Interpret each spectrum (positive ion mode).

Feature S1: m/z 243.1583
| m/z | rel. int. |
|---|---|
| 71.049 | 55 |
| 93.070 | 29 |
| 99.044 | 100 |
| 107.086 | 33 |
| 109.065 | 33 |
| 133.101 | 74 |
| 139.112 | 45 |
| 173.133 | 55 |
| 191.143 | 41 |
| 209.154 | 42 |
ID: Likely formula C13H22O4 ([M+H]+, ion C13H23O4+). Eluted at 165 s.
Fragment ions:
  139.112 = C9H15O+
  133.101 = C10H13+
  109.065 = C7H9O+
  107.086 = C8H11+
  99.044 = C5H7O2+
  93.070 = C7H9+
  71.049 = C4H7O+

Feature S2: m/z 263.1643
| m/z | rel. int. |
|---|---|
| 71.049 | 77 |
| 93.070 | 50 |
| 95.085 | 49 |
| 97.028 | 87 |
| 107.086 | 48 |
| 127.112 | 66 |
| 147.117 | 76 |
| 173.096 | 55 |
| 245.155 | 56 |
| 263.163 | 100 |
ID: Ion formula C16H23O3+; adduct and structure open. Eluted at 166 s.
Fragment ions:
  263.163 = C16H23O3+ (precursor)
  245.155 = C16H21O2+ (loss of H2O)
  173.096 = C12H13O+ (loss of C4H10O2)
  147.117 = C11H15+
  127.112 = C8H15O+
  107.086 = C8H11+
  97.028 = C5H5O2+
  95.085 = C7H11+
  93.070 = C7H9+
  71.049 = C4H7O+

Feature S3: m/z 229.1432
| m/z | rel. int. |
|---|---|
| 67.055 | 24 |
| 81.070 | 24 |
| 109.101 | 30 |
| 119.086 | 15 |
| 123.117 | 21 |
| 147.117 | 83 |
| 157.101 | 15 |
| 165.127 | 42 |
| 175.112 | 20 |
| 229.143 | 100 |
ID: Level 3: C12H20O4 | [M+H]+ | FA 12:2;O2 or isomer. Eluted at 169 s.
Fragment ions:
  229.143 = C12H21O4+ (precursor)
  175.112 = C12H15O+ (loss of 3 H2O)
  165.127 = C11H17O+ (loss of CH2O2 + H2O)
  157.101 = C12H13+ (loss of H8O4)
  147.117 = C11H15+ (loss of CH6O4)
  123.117 = C9H15+
  119.086 = C9H11+
  109.101 = C8H13+
  81.070 = C6H9+
  67.055 = C5H7+

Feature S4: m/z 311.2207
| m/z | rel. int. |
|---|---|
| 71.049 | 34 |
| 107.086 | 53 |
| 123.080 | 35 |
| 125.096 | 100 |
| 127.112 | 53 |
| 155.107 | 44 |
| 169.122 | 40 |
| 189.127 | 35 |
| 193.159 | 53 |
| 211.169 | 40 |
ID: Ion formula C18H31O4+; adduct and structure open. Eluted at 169 s.
Fragment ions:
  211.169 = C13H23O2+
  193.159 = C13H21O+
  169.122 = C10H17O2+
  155.107 = C9H15O2+
  127.112 = C8H15O+
  125.096 = C8H13O+
  123.080 = C8H11O+
  107.086 = C8H11+
  71.049 = C4H7O+

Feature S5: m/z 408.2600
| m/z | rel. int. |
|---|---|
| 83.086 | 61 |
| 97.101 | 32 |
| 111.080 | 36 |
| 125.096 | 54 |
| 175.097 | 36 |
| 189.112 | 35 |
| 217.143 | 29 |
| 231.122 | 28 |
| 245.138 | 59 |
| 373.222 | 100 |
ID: Likely formula C19H34O8 ([M+NH4]+, ion C19H38NO8+). Eluted at 169 s.
Fragment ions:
  373.222 = C19H33O7+ (loss of H2O + NH3)
  245.138 = C12H21O5+
  231.122 = C11H19O5+
  217.143 = C11H21O4+
  189.112 = C9H17O4+
  175.097 = C8H15O4+
  125.096 = C8H13O+
  111.080 = C7H11O+
  97.101 = C7H13+
  83.086 = C6H11+

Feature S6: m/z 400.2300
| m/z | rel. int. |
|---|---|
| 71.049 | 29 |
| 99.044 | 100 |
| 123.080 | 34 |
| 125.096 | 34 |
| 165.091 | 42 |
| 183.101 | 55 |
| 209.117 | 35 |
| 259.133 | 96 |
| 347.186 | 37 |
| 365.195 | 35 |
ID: Likely formula C20H30O7 ([M+NH4]+, ion C20H34NO7+). Eluted at 169 s.
Fragment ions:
  365.195 = C20H29O6+ (loss of H2O + NH3)
  347.186 = C20H27O5+ (loss of 2 H2O + NH3)
  209.117 = C12H17O3+
  183.101 = C10H15O3+
  165.091 = C10H13O2+
  125.096 = C8H13O+
  123.080 = C8H11O+
  99.044 = C5H7O2+
  71.049 = C4H7O+

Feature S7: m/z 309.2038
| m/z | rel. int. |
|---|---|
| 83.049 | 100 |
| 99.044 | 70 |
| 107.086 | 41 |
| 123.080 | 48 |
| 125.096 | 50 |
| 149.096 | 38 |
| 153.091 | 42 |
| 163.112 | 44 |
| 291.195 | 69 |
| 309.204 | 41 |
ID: Ion formula C18H29O4+; adduct and structure open. Eluted at 171 s.
Fragment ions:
  309.204 = C18H29O4+ (precursor)
  291.195 = C18H27O3+ (loss of H2O)
  163.112 = C11H15O+
  153.091 = C9H13O2+
  149.096 = C10H13O+
  125.096 = C8H13O+
  123.080 = C8H11O+
  107.086 = C8H11+
  99.044 = C5H7O2+
  83.049 = C5H7O+

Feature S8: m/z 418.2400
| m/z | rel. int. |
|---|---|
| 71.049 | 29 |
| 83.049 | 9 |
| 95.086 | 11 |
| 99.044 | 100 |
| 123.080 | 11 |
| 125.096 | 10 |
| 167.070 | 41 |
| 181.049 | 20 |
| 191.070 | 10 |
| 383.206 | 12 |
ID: Likely formula C20H32O8 ([M+NH4]+, ion C20H36NO8+). Eluted at 171 s.
Fragment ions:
  383.206 = C20H31O7+ (loss of H2O + NH3)
  191.070 = C11H11O3+
  181.049 = C9H9O4+
  167.070 = C9H11O3+
  125.096 = C8H13O+
  123.080 = C8H11O+
  99.044 = C5H7O2+
  95.086 = C7H11+
  83.049 = C5H7O+
  71.049 = C4H7O+

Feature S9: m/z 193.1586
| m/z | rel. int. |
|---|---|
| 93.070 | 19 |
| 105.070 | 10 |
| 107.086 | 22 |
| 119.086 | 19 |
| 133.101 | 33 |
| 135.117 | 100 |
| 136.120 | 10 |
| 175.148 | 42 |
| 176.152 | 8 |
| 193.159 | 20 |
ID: Ion formula C13H21O+; adduct and structure open. Eluted at 172 s.
Fragment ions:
  193.159 = C13H21O+ (precursor)
  175.148 = C13H19+ (loss of H2O)
  135.117 = C10H15+ (loss of C3H6O)
  133.101 = C10H13+ (loss of C3H8O)
  119.086 = C9H11+ (loss of C4H10O)
  107.086 = C8H11+ (loss of C5H10O)
  105.070 = C8H9+ (loss of C5H12O)
  93.070 = C7H9+

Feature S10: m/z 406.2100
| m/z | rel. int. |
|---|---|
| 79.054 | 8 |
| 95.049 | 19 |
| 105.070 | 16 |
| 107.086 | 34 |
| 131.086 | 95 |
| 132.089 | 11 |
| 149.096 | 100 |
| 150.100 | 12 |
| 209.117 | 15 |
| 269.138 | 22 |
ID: Likely formula C18H28O9 ([M+NH4]+, ion C18H32NO9+). Eluted at 172 s.
Fragment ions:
  269.138 = C14H21O5+
  209.117 = C12H17O3+
  149.096 = C10H13O+
  131.086 = C10H11+
  107.086 = C8H11+
  105.070 = C8H9+
  95.049 = C6H7O+
  79.054 = C6H7+

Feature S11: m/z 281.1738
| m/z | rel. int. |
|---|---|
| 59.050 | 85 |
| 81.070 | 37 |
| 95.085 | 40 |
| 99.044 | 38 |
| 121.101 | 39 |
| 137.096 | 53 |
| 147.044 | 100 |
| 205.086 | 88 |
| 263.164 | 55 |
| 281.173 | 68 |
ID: Ion formula C16H25O4+; adduct and structure open. Eluted at 173 s.
Fragment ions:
  281.173 = C16H25O4+ (precursor)
  263.164 = C16H23O3+ (loss of H2O)
  147.044 = C9H7O2+
  137.096 = C9H13O+
  121.101 = C9H13+
  99.044 = C5H7O2+
  95.085 = C7H11+
  81.070 = C6H9+
  59.050 = C3H7O+

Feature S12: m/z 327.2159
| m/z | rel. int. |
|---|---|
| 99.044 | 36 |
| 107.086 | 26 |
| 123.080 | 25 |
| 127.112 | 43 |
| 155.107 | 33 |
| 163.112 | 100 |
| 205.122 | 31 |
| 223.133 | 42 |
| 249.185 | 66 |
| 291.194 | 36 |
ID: Ion formula C18H31O5+; adduct and structure open. Eluted at 173 s.
Fragment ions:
  291.194 = C18H27O3+ (loss of 2 H2O)
  249.185 = C16H25O2+ (loss of C2H6O3)
  223.133 = C13H19O3+
  163.112 = C11H15O+
  155.107 = C9H15O2+
  127.112 = C8H15O+
  123.080 = C8H11O+
  107.086 = C8H11+
  99.044 = C5H7O2+

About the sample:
Source: Homo sapiens
Instrument: Q Exactive
Method: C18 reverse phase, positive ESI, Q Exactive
Extract: ethanol-water (9:1)
Material: arm skin swab
Time: day 7
